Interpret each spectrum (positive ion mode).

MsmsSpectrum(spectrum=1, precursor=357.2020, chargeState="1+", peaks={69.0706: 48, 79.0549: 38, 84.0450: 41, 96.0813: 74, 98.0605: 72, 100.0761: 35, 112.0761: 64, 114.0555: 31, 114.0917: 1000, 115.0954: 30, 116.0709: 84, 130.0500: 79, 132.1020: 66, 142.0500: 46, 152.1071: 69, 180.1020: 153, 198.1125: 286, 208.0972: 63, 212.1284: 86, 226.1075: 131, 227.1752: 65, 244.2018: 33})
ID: C17H29N2O6+; most likely C17H28N2O6 as [M+H]+. No structure assigned. (p = 0.80). RT = 206 s.
Annotated peaks: 227.1752 = C12H23N2O2+; 226.1075 = C11H16NO4+; 212.1284 = C11H18NO3+; 208.0972 = C11H14NO3+; 198.1125 = C10H16NO3+; 180.1020 = C10H14NO2+; 152.1071 = C9H14NO+; 142.0500 = C6H8NO3+; 132.1020 = C6H14NO2+; 130.0500 = C5H8NO3+; 116.0709 = C5H10NO2+; 114.0917 = C6H12NO+; 112.0761 = C6H10NO+; 98.0605 = C5H8NO+; 96.0813 = C6H10N+; 84.0450 = C4H6NO+; 69.0706 = C5H9+

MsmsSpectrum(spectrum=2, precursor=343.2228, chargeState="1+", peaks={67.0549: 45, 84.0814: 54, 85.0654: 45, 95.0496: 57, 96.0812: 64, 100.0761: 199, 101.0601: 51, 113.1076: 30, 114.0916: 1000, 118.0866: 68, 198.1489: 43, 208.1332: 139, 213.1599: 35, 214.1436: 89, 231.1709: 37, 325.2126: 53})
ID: C17H31N2O5+; most likely C17H30N2O5 as [M+H]+. No structure assigned. (p = 0.97). RT = 198 s.
Annotated peaks: 325.2126 = C17H29N2O4+ loss of H2O; 214.1436 = C11H20NO3+; 208.1332 = C12H18NO2+; 198.1489 = C11H20NO2+; 118.0866 = C5H12NO2+; 114.0916 = C6H12NO+; 101.0601 = C5H9O2+; 100.0761 = C5H10NO+; 96.0812 = C6H10N+; 95.0496 = C6H7O+; 85.0654 = C5H9O+; 84.0814 = C5H10N+; 67.0549 = C5H7+

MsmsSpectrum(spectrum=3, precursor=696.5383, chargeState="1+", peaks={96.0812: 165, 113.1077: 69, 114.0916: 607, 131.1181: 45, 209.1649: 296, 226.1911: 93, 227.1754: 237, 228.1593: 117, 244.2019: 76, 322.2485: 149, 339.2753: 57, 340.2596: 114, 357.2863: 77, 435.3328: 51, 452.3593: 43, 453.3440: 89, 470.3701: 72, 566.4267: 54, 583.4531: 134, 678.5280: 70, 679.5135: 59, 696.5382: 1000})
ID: C36H70N7O6+; most likely C36H69N7O6 as [M+H]+. No structure assigned. (p = 0.93). RT = 201 s.
Annotated peaks: 696.5382 = C36H70N7O6+ (precursor); 679.5135 = C36H67N6O6+ loss of NH3; 678.5280 = C36H68N7O5+ loss of H2O; 453.3440 = C24H45N4O4+; 357.2863 = C18H37N4O3+; 340.2596 = C18H34N3O3+; 322.2485 = C16H30N6O+•; 244.2019 = C12H26N3O2+; 228.1593 = C12H22NO3+; 227.1754 = C12H23N2O2+; 209.1649 = C12H21N2O+; 131.1181 = C6H15N2O+; 114.0916 = C6H12NO+; 113.1077 = C6H13N2+; 96.0812 = C6H10N+
Possible structures (probability): 0.19 NCCCCCC(=O)NCCCCCC(=O)NCCCCCC(=O)NCCCCCC(=O)NCCCCCC(=O)NCCCCCC(N)=O as [M+H]+ (in silico); 0.03 O=C1CCCCCNC(=O)CCCCCNC(=O)CCCCCNC(=O)CCCCCNC(=O)CCCCCNC(=O)CCCCCN1 as [M+NH4]+; 0.78 other

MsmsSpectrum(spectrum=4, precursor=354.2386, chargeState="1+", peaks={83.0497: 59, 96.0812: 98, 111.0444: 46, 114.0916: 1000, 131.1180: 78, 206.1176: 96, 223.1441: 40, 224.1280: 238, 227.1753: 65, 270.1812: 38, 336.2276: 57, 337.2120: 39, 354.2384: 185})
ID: Ion formula C18H32N3O4+; adduct and structure open. (p = 0.99). RT = 202 s.
Annotated peaks: 354.2384 = C18H32N3O4+ (precursor); 227.1753 = C12H23N2O2+; 224.1280 = C12H18NO3+; 206.1176 = C12H16NO2+; 131.1180 = C6H15N2O+; 114.0916 = C6H12NO+; 111.0444 = C6H7O2+; 96.0812 = C6H10N+; 83.0497 = C5H7O+

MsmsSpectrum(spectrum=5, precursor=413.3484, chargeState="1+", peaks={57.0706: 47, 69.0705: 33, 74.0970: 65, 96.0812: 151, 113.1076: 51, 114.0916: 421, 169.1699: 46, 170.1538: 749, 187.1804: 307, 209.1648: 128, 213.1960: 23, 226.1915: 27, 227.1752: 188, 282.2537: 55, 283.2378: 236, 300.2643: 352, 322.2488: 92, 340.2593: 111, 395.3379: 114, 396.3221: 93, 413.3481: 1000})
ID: C22H45N4O3+; most likely C22H44N4O3 as [M+H]+. No structure assigned. (p = 0.99). RT = 199 s.
Annotated peaks: 413.3481 = C22H45N4O3+ (precursor); 227.1752 = C12H23N2O2+; 209.1648 = C12H21N2O+; 187.1804 = C10H23N2O+; 170.1538 = C10H20NO+; 169.1699 = C10H21N2+; 114.0916 = C6H12NO+; 113.1076 = C6H13N2+; 96.0812 = C6H10N+; 74.0970 = C4H12N+; 69.0705 = C5H9+; 57.0706 = C4H9+
Possible structures for C22H44N4O3 [M+H]+ (probability): 0.11 CCCCNC(=O)CCCCCNC(=O)CCCCCNC(=O)CCCCCN (in silico); 0.89 other

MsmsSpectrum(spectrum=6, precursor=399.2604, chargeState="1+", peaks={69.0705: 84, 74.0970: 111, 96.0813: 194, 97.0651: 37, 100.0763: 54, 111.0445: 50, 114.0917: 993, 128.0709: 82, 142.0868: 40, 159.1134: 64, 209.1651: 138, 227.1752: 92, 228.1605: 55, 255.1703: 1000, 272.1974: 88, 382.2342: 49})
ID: Ion formula C19H35N4O5+; adduct and structure open. (p = 0.93). RT = 196 s.
Annotated peaks: 382.2342 = C19H32N3O5+ loss of NH3; 272.1974 = C13H26N3O3+; 255.1703 = C13H23N2O3+; 228.1605 = C12H22NO3+; 227.1752 = C12H23N2O2+; 209.1651 = C12H21N2O+; 159.1134 = C7H15N2O2+; 142.0868 = C7H12NO2+; 128.0709 = C6H10NO2+; 114.0917 = C6H12NO+; 111.0445 = C6H7O2+; 100.0763 = C5H10NO+; 96.0813 = C6H10N+; 74.0970 = C4H12N+; 69.0705 = C5H9+

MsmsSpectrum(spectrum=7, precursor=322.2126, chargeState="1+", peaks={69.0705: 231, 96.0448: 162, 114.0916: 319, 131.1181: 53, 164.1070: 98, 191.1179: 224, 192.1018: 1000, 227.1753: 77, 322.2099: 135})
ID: Ion formula C17H28N3O3+; adduct and structure open. (p = 0.98). RT = 195 s.
Annotated peaks: 322.2099 = C17H28N3O3+ (precursor); 227.1753 = C12H23N2O2+ loss of C5H5NO; 192.1018 = C11H14NO2+; 191.1179 = C11H15N2O+; 164.1070 = C10H14NO+; 131.1181 = C6H15N2O+; 114.0916 = C6H12NO+; 96.0448 = C5H6NO+; 69.0705 = C5H9+

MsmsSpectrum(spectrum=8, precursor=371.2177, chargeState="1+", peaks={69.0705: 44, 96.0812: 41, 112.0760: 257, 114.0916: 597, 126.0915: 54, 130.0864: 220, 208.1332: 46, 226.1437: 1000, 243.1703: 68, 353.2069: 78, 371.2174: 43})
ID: Ion formula C18H31N2O6+; adduct and structure open. (p = 0.99). RT = 197 s.
Annotated peaks: 371.2174 = C18H31N2O6+ (precursor); 243.1703 = C12H23N2O3+; 226.1437 = C12H20NO3+; 208.1332 = C12H18NO2+; 130.0864 = C6H12NO2+; 126.0915 = C7H12NO+; 114.0916 = C6H12NO+; 112.0760 = C6H10NO+; 96.0812 = C6H10N+; 69.0705 = C5H9+

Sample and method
Source given for the study: environmental samples
MS platform: Q Exactive
Study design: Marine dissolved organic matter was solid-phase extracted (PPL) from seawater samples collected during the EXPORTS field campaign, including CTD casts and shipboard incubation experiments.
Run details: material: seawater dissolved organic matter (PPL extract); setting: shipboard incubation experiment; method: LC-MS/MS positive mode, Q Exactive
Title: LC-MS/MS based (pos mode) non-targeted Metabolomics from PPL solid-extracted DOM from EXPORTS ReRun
